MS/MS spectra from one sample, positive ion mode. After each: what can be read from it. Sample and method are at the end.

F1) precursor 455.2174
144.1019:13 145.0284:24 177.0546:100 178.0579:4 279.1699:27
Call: C25H31N2O6+; most likely C25H30N2O6 as [M+H]+. No structure assigned. Class: Cinnamic acids and derivatives. Estimated probability 0.98. Elutes at 4.0 min.
Structure candidates for C25H30N2O6 [M+H]+, most likely first: COc1cc(C=CC(=O)NCCCCCNC(=O)C=Cc2ccc(O)c(OC)c2)ccc1O (in silico): 0.21; none of these: 0.79
Peaks: 279.1699: C15H23N2O3+ loss of C10H8O3; 177.0546: C10H9O3+; 145.0284: C9H5O2+; 144.1019: C7H14NO2+

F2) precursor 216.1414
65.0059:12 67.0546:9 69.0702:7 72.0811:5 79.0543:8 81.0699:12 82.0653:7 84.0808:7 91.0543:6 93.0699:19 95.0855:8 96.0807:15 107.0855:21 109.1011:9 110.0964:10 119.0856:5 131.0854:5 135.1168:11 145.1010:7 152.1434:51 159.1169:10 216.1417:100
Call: C11H22NOS+; most likely C11H21NOS as [M+H]+. No structure assigned. Estimated probability 0.94. Elutes at 3.9 min.
Peaks: 216.1417: C11H22NOS+ (precursor); 152.1434: C10H18N+ loss of CH4OS; 135.1168: C10H15+ loss of CH7NOS; 119.0856: C9H11+ loss of C2H11NOS; 110.0964: C7H12N+ loss of C4H10OS; 109.1011: C8H13+ loss of C3H9NOS; 107.0855: C8H11+ loss of C3H11NOS; 96.0807: C6H10N+ loss of C5H12OS; 95.0855: C7H11+ loss of C4H11NOS; 93.0699: C7H9+ loss of C4H13NOS; 91.0543: C7H7+ loss of C4H15NOS; 84.0808: C5H10N+ loss of C6H12OS; 82.0653: C5H8N+ loss of C6H14OS; 81.0699: C6H9+ loss of C5H13NOS; 79.0543: C6H7+ loss of C5H15NOS; 72.0811: C4H10N+ loss of C7H12OS; 69.0702: C5H9+ loss of C6H13NOS; 67.0546: C5H7+ loss of C6H15NOS; 65.0059: CH5OS+ loss of C10H17N

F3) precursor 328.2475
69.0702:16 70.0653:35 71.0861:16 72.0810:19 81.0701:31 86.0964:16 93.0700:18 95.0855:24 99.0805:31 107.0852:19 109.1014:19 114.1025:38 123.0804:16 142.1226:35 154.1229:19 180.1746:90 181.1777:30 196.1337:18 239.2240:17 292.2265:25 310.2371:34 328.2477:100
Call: Ion formula C18H34NO4+; adduct and structure open. Estimated probability 0.96. Elutes at 3.7 min.
Peaks: 328.2477: C18H34NO4+ (precursor); 310.2371: C18H32NO3+ loss of H2O; 292.2265: C18H30NO2+ loss of 2 H2O; 196.1337: C11H18NO2+ loss of C7H16O2; 180.1746: C12H22N+ loss of C6H12O4; 154.1229: C9H16NO+ loss of C9H18O3; 142.1226: C8H16NO+ loss of C10H18O3; 123.0804: C8H11O+; 109.1014: C8H13+; 107.0852: C8H11+; 99.0805: C6H11O+; 95.0855: C7H11+; 93.0700: C7H9+; 86.0964: C5H12N+; 81.0701: C6H9+; 72.0810: C4H10N+; 71.0861: C5H11+; 70.0653: C4H8N+; 69.0702: C5H9+

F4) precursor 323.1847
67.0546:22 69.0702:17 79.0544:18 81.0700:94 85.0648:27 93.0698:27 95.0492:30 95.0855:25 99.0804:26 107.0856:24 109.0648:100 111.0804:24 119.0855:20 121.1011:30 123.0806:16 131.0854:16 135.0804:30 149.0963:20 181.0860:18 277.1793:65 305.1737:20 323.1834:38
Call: Ion formula C18H27O5+; adduct and structure open. Estimated probability 0.98. Elutes at 4.1 min.
Peaks: 323.1834: C18H27O5+ (precursor); 305.1737: C18H25O4+ loss of H2O; 277.1793: C17H25O3+ loss of CH2O2; 181.0860: C10H13O3+ loss of C8H14O2; 149.0963: C10H13O+ loss of C8H14O4; 135.0804: C9H11O+ loss of C9H16O4; 131.0854: C10H11+ loss of C8H16O5; 123.0806: C8H11O+; 121.1011: C9H13+; 119.0855: C9H11+; 111.0804: C7H11O+; 109.0648: C7H9O+; 107.0856: C8H11+; 99.0804: C6H11O+; 95.0855: C7H11+; 95.0492: C6H7O+; 93.0698: C7H9+; 85.0648: C5H9O+; 81.0700: C6H9+; 79.0544: C6H7+; 69.0702: C5H9+; 67.0546: C5H7+

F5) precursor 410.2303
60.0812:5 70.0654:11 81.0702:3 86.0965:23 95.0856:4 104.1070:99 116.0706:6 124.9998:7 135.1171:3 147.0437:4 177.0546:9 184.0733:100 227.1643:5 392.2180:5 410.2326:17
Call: lysophosphatidylcholine; LPC 10:1; C18H36NO7P; [M+H]+. Elutes at 4.1 min.
Peaks: 410.2326: C18H37NO7P+ (precursor); 392.2180: C18H35NO6P+ loss of H2O; 227.1643: C13H23O3+ loss of C5H14NO4P; 184.0733: C5H15NO4P+; 177.0546: C10H9O3+; 147.0437: C9H7O2+; 124.9998: C2H6O4P+; 116.0706: C5H10NO2+; 104.1070: C5H14NO+; 95.0856: C7H11+; 86.0965: C5H12N+; 70.0654: C4H8N+; 60.0812: C3H10N+

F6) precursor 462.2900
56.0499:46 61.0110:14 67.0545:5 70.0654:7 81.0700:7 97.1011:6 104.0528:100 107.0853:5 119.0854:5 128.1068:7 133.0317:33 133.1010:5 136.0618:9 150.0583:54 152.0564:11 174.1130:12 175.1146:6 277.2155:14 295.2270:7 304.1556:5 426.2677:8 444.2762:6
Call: Best ion formula, uncertain: C23H44NO6S+. Estimated probability 0.72. Elutes at 4.3 min.
Peaks: 444.2762: C23H42NO5S+ loss of H2O; 426.2677: C23H40NO4S+ loss of 2 H2O; 295.2270: C18H31O3+ loss of C5H13NO3S; 277.2155: C18H29O2+ loss of C5H15NO4S; 175.1146: C9H19OS+; 174.1130: C8H16NO3+; 150.0583: C5H12NO2S+; 133.1010: C10H13+; 133.0317: C5H9O2S+; 128.1068: C7H14NO+; 119.0854: C9H11+; 107.0853: C8H11+; 104.0528: C4H10NS+; 97.1011: C7H13+; 81.0700: C6H9+; 70.0654: C4H8N+; 67.0545: C5H7+; 61.0110: C2H5S+; 56.0499: C3H6N+

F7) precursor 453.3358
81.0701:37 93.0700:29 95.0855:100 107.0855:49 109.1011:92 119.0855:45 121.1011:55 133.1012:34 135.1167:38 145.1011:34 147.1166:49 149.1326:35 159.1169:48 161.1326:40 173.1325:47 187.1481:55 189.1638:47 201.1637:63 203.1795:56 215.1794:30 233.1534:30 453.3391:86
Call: No annotation. Elutes at 3.7 min.

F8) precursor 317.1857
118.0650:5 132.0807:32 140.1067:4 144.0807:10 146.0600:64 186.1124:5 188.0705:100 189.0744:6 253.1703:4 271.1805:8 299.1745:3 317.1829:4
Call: C18H25N2O3+; most likely C18H24N2O3 as [M+H]+. No structure assigned. Estimated probability 1.00. Elutes at 3.8 min.
Peaks: 317.1829: C18H25N2O3+ (precursor); 271.1805: C17H23N2O+ loss of CH2O2; 253.1703: C17H21N2+ loss of CH2O2 + H2O; 188.0705: C11H10NO2+ loss of C7H15NO; 186.1124: C9H16NO3+ loss of C9H9N; 146.0600: C9H8NO+ loss of C9H17NO2; 144.0807: C10H10N+ loss of C8H15NO3; 132.0807: C9H10N+ loss of C9H15NO3; 118.0650: C8H8N+ loss of C10H17NO3

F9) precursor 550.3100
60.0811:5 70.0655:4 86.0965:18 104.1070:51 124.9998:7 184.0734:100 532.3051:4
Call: Ion formula C26H49NO9P+; adduct and structure open. Estimated probability 0.93. Elutes at 4.3 min.
Peaks: 184.0734: C5H15NO4P+; 124.9998: C2H6O4P+; 104.1070: C5H14NO+; 86.0965: C5H12N+; 60.0811: C3H10N+

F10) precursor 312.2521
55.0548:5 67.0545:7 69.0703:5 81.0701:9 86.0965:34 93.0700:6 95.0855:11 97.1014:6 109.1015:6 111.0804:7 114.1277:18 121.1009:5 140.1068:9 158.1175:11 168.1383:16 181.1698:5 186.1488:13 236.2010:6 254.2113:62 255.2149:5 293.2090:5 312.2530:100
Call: Best ion formula, uncertain: C18H34NO3+. Estimated probability 0.69. Elutes at 3.7 min.
Peaks: 312.2530: C18H34NO3+ (precursor); 254.2113: C15H28NO2+ loss of C3H6O; 236.2010: C15H26NO+ loss of C3H8O2; 186.1488: C10H20NO2+ loss of C8H14O; 168.1383: C10H18NO+ loss of C8H16O2; 158.1175: C8H16NO2+ loss of C10H18O; 140.1068: C8H14NO+ loss of C10H20O2; 121.1009: C9H13+ loss of C9H21NO3; 114.1277: C7H16N+ loss of C11H18O3; 111.0804: C7H11O+; 109.1015: C8H13+; 97.1014: C7H13+; 95.0855: C7H11+; 93.0700: C7H9+; 86.0965: C5H12N+; 81.0701: C6H9+; 69.0703: C5H9+; 67.0545: C5H7+; 55.0548: C4H7+

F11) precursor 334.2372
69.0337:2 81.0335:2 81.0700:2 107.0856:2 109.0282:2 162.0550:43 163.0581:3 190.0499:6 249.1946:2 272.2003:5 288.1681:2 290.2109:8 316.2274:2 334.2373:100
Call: Ion formula C20H32NO3+; adduct and structure open. Estimated probability 0.99. Elutes at 3.9 min.
Peaks: 334.2373: C20H32NO3+ (precursor); 316.2274: C20H30NO2+ loss of H2O; 290.2109: C18H28NO2+ loss of C2H4O; 272.2003: C18H26NO+ loss of C2H6O2; 162.0550: C9H8NO2+ loss of C11H24O; 109.0282: C6H5O2+; 107.0856: C8H11+; 81.0700: C6H9+; 81.0335: C5H5O+; 69.0337: C4H5O+

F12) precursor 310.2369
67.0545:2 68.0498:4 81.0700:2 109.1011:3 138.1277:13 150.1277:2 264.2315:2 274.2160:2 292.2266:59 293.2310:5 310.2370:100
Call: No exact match. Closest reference: FA 18:3;O2 ([M+H]+ 311.2217), shifted by -0.9840 (+HN -O). That gives C18H31NO3 ([M+H]+). The link is tentative. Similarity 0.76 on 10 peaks. Elutes at 3.8 min.
Peaks: 310.2370: C18H32NO3+ (precursor); 292.2266: C18H30NO2+ loss of H2O; 274.2160: C18H28NO+ loss of 2 H2O; 264.2315: C17H30NO+ loss of CH2O2; 150.1277: C10H16N+ loss of C8H16O3; 109.1011: C8H13+; 81.0700: C6H9+

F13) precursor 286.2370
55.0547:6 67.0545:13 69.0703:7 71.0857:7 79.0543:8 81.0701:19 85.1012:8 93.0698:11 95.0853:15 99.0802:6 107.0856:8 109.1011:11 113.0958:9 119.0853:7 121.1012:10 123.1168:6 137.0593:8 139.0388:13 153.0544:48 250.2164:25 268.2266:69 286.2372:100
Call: Ion formula C16H32NO3+; adduct and structure open. Estimated probability 0.96. Elutes at 4.0 min.
Peaks: 286.2372: C16H32NO3+ (precursor); 268.2266: C16H30NO2+ loss of H2O; 250.2164: C16H28NO+ loss of 2 H2O; 137.0593: C8H9O2+ loss of C8H23NO; 123.1168: C9H15+ loss of C7H17NO3; 121.1012: C9H13+ loss of C7H19NO3; 119.0853: C9H11+ loss of C7H21NO3; 113.0958: C7H13O+ loss of C9H19NO2; 109.1011: C8H13+ loss of C8H19NO3; 107.0856: C8H11+ loss of C8H21NO3; 99.0802: C6H11O+ loss of C10H21NO2; 95.0853: C7H11+ loss of C9H21NO3; 93.0698: C7H9+ loss of C9H23NO3; 85.1012: C6H13+; 81.0701: C6H9+; 79.0543: C6H7+; 71.0857: C5H11+; 69.0703: C5H9+; 67.0545: C5H7+; 55.0547: C4H7+

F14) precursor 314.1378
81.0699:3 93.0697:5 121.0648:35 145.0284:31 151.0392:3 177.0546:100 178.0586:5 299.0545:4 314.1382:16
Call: Ion formula C18H20NO4+; adduct and structure open. Class: Phenols. Estimated probability 1.00. Elutes at 3.7 min.
Peaks: 314.1382: C18H20NO4+ (precursor); 177.0546: C10H9O3+ loss of C8H11NO; 145.0284: C9H5O2+ loss of C9H15NO2; 121.0648: C8H9O+ loss of C10H11NO3; 93.0697: C7H9+

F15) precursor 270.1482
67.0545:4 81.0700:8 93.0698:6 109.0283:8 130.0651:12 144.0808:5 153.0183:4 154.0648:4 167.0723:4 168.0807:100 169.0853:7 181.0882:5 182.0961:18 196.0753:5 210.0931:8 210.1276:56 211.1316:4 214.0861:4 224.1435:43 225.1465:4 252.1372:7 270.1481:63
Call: Ion formula C17H20NO2+; adduct and structure open. Estimated probability 0.99. Elutes at 3.7 min.
Peaks: 270.1481: C17H20NO2+ (precursor); 252.1372: C17H18NO+ loss of H2O; 224.1435: C16H18N+ loss of CH2O2; 214.0861: C13H12NO2+ loss of C4H8; 210.1276: C15H16N+ loss of C2H4O2; 196.0753: C13H10NO+ loss of C4H10O; 182.0961: C13H12N+ loss of C4H8O2; 168.0807: C12H10N+ loss of C5H10O2; 144.0808: C10H10N+ loss of C7H10O2; 130.0651: C9H8N+ loss of C8H12O2; 109.0283: C6H5O2+ loss of C11H15N; 93.0698: C7H9+ loss of C10H11NO2; 81.0700: C6H9+ loss of C11H11NO2; 67.0545: C5H7+

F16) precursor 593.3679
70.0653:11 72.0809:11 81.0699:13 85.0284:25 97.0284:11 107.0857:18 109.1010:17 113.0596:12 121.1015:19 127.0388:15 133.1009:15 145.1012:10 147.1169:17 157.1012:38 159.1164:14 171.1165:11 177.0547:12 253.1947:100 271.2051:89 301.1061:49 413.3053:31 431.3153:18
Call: Precursor ion composition C33H53O9+; no structure assigned. Elutes at 4.1 min.
Peaks: 431.3153: C27H43O4+ loss of C6H10O5; 413.3053: C27H41O3+ loss of C6H12O6; 301.1061: C17H17O5+; 271.2051: C19H27O+; 253.1947: C19H25+; 177.0547: C10H9O3+; 171.1165: C13H15+; 159.1164: C12H15+; 157.1012: C12H13+; 147.1169: C11H15+; 145.1012: C11H13+; 133.1009: C10H13+; 127.0388: C6H7O3+; 121.1015: C9H13+; 113.0596: C6H9O2+; 109.1010: C8H13+; 107.0857: C8H11+; 97.0284: C5H5O2+; 85.0284: C4H5O2+; 81.0699: C6H9+

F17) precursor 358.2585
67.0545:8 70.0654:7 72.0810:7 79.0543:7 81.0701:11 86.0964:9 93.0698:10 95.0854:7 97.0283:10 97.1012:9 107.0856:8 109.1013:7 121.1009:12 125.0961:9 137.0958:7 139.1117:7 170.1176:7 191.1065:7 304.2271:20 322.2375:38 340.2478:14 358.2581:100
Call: C19H36NO5+; most likely C19H35NO5 as [M+H]+. No structure assigned. Estimated probability 0.72. Elutes at 3.8 min.
Peaks: 358.2581: C19H36NO5+ (precursor); 340.2478: C19H34NO4+ loss of H2O; 322.2375: C19H32NO3+ loss of 2 H2O; 304.2271: C19H30NO2+ loss of 3 H2O; 191.1065: C12H15O2+ loss of C7H21NO3; 170.1176: C9H16NO2+ loss of C10H20O3; 139.1117: C9H15O+; 137.0958: C9H13O+; 125.0961: C8H13O+; 121.1009: C9H13+; 109.1013: C8H13+; 107.0856: C8H11+; 97.1012: C7H13+; 97.0283: C5H5O2+; 95.0854: C7H11+; 93.0698: C7H9+; 86.0964: C5H12N+; 81.0701: C6H9+; 79.0543: C6H7+; 72.0810: C4H10N+; 70.0654: C4H8N+; 67.0545: C5H7+

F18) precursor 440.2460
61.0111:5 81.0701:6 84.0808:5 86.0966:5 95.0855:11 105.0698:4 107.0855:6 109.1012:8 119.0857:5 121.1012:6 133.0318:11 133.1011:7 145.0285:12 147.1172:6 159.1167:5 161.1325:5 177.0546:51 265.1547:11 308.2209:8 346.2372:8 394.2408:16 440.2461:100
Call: C23H38NO5S+; most likely C23H37NO5S as [M+H]+. No structure assigned. Estimated probability 0.83. Elutes at 3.7 min.
Peaks: 440.2461: C23H38NO5S+ (precursor); 394.2408: C22H36NO3S+ loss of CH2O2; 346.2372: C21H32NO3+ loss of C2H6O2S; 308.2209: C18H30NO3+ loss of C5H8O2S; 177.0546: C10H9O3+; 161.1325: C12H17+; 159.1167: C12H15+; 147.1172: C11H15+; 145.0285: C9H5O2+; 133.1011: C10H13+; 133.0318: C5H9O2S+; 121.1012: C9H13+; 119.0857: C9H11+; 109.1012: C8H13+; 107.0855: C8H11+; 105.0698: C8H9+; 95.0855: C7H11+; 86.0966: C5H12N+; 84.0808: C5H10N+; 81.0701: C6H9+; 61.0111: C2H5S+

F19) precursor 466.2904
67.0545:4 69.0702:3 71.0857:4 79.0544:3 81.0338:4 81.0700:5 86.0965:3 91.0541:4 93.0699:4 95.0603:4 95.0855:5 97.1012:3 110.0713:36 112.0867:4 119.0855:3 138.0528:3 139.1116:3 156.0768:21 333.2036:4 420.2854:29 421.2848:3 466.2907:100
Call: Best ion formula, uncertain: C24H40N3O6+. Estimated probability 0.64. Elutes at 3.9 min.
Peaks: 466.2907: C24H40N3O6+ (precursor); 420.2854: C23H38N3O4+ loss of CH2O2; 333.2036: C18H27N3O3+•; 156.0768: C6H10N3O2+; 139.1116: C9H15O+; 119.0855: C9H11+; 112.0867: C5H10N3+; 110.0713: C5H8N3+; 97.1012: C7H13+; 95.0855: C7H11+; 95.0603: C5H7N2+; 93.0699: C7H9+; 91.0541: C7H7+; 86.0965: C5H12N+; 81.0700: C6H9+; 81.0338: C5H5O+; 79.0544: C6H7+; 71.0857: C5H11+; 69.0702: C5H9+; 67.0545: C5H7+

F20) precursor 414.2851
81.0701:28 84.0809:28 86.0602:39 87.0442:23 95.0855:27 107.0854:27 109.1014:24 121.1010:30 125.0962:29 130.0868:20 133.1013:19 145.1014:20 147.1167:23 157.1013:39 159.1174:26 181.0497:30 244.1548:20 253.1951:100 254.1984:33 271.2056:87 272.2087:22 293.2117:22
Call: Best ion formula, uncertain: C22H40NO6+. This ion alone may not settle the call. Estimated probability 0.57. Elutes at 4.0 min.
Peaks: 293.2117: C18H29O3+ loss of C4H11NO3; 271.2056: C19H27O+ loss of C3H13NO5; 253.1951: C19H25+ loss of C3H15NO6; 244.1548: C12H22NO4+ loss of C10H18O2; 181.0497: C9H9O4+; 159.1174: C12H15+; 157.1013: C12H13+; 147.1167: C11H15+; 145.1014: C11H13+; 133.1013: C10H13+; 130.0868: C6H12NO2+; 125.0962: C8H13O+; 121.1010: C9H13+; 109.1014: C8H13+; 107.0854: C8H11+; 95.0855: C7H11+; 87.0442: C4H7O2+; 86.0602: C4H8NO+; 84.0809: C5H10N+; 81.0701: C6H9+

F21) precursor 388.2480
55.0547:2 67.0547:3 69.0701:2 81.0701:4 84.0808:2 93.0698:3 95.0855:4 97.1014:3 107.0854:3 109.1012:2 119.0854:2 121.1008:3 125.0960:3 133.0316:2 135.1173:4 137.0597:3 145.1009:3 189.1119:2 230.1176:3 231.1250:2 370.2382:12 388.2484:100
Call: Ion formula C23H34NO4+; adduct and structure open. Estimated probability 0.99. Elutes at 4.2 min.
Peaks: 388.2484: C23H34NO4+ (precursor); 370.2382: C23H32NO3+ loss of H2O; 231.1250: C14H17NO2+•; 230.1176: C14H16NO2+ loss of C9H18O2; 189.1119: C9H17O4+ loss of C14H17N; 145.1009: C11H13+; 137.0597: C8H9O2+; 135.1173: C10H15+; 125.0960: C8H13O+; 121.1008: C9H13+; 119.0854: C9H11+; 109.1012: C8H13+; 107.0854: C8H11+; 97.1014: C7H13+; 95.0855: C7H11+; 93.0698: C7H9+; 84.0808: C5H10N+; 81.0701: C6H9+; 69.0701: C5H9+; 67.0547: C5H7+; 55.0547: C4H7+

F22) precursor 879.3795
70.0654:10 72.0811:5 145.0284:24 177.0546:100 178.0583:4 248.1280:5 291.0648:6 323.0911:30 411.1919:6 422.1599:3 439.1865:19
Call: Unknown. Elutes at 4.2 min.

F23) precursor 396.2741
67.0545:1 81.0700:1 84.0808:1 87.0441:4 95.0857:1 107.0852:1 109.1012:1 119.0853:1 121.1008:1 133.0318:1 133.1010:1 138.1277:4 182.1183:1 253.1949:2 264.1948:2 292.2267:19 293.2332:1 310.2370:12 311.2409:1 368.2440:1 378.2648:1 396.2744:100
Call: Best ion formula, uncertain: C22H38NO5+. Estimated probability 0.77. Elutes at 4.0 min.
Peaks: 396.2744: C22H38NO5+ (precursor); 378.2648: C22H36NO4+ loss of H2O; 368.2440: C20H34NO5+ loss of C2H4; 310.2370: C18H32NO3+ loss of C4H6O2; 293.2332: C15H33O5+ loss of C7H5N; 292.2267: C18H30NO2+ loss of C4H8O3; 264.1948: C16H26NO2+ loss of C6H12O3; 253.1949: C19H25+ loss of C3H13NO5; 182.1183: C10H16NO2+; 138.1277: C9H16N+; 133.1010: C10H13+; 121.1008: C9H13+; 119.0853: C9H11+; 109.1012: C8H13+; 107.0852: C8H11+; 95.0857: C7H11+; 87.0441: C4H7O2+; 84.0808: C5H10N+; 81.0700: C6H9+; 67.0545: C5H7+

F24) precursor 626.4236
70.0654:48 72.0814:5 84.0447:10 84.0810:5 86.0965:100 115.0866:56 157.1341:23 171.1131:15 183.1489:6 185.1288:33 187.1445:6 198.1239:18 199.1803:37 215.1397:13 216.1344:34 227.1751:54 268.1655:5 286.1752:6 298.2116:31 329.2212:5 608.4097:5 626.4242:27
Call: C30H56N7O7+; most likely C30H55N7O7 as [M+H]+. No structure assigned. Class: Carboxylic acids and derivatives. Estimated probability 0.99. Elutes at 3.9 min.
Peaks: 626.4242: C30H56N7O7+ (precursor); 329.2212: C20H29N2O2+; 298.2116: C15H28N3O3+; 286.1752: C13H24N3O4+; 268.1655: C13H22N3O3+; 227.1751: C12H23N2O2+; 216.1344: C9H18N3O3+; 215.1397: C10H19N2O3+; 199.1803: C11H23N2O+; 198.1239: C9H16N3O2+; 187.1445: C9H19N2O2+; 185.1288: C9H17N2O2+; 183.1489: C10H19N2O+; 171.1131: C8H15N2O2+; 157.1341: C8H17N2O+; 115.0866: C5H11N2O+; 86.0965: C5H12N+; 84.0810: C5H10N+; 84.0447: C4H6NO+; 72.0814: C4H10N+; 70.0654: C4H8N+

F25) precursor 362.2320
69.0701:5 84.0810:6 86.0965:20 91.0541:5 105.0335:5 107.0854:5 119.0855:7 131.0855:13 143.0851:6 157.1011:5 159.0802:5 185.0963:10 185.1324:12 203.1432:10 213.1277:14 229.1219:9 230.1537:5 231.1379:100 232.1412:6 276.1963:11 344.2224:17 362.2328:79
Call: C21H32NO4+; most likely C21H31NO4 as [M+H]+. No structure assigned. Estimated probability 0.77. Elutes at 4.0 min.
Peaks: 362.2328: C21H32NO4+ (precursor); 344.2224: C21H30NO3+ loss of H2O; 276.1963: C17H26NO2+ loss of C4H6O2; 231.1379: C15H19O2+ loss of C6H13NO2; 230.1537: C15H20NO+ loss of C6H12O3; 229.1219: C15H17O2+ loss of C6H15NO2; 213.1277: C15H17O+ loss of C6H15NO3; 203.1432: C14H19O+ loss of C7H13NO3; 185.1324: C14H17+ loss of C7H15NO4; 185.0963: C13H13O+ loss of C8H19NO3; 159.0802: C11H11O+; 157.1011: C12H13+; 143.0851: C11H11+; 131.0855: C10H11+; 119.0855: C9H11+; 107.0854: C8H11+; 105.0335: C7H5O+; 91.0541: C7H7+; 86.0965: C5H12N+; 84.0810: C5H10N+; 69.0701: C5H9+

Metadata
Source given for the study: C57BL/6N
Mass spectrometer: Q Exactive
Study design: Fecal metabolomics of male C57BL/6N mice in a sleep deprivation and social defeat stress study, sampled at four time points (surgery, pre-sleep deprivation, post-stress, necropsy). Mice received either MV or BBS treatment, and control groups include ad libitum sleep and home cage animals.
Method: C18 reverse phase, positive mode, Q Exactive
Latitude and longitude as deposited: 42.06 N, 87.67 W
Material: control food
Extract: methanol-water (1:1)
Time: pre sleep deprivation
Dataset: ONR Primary - Stool
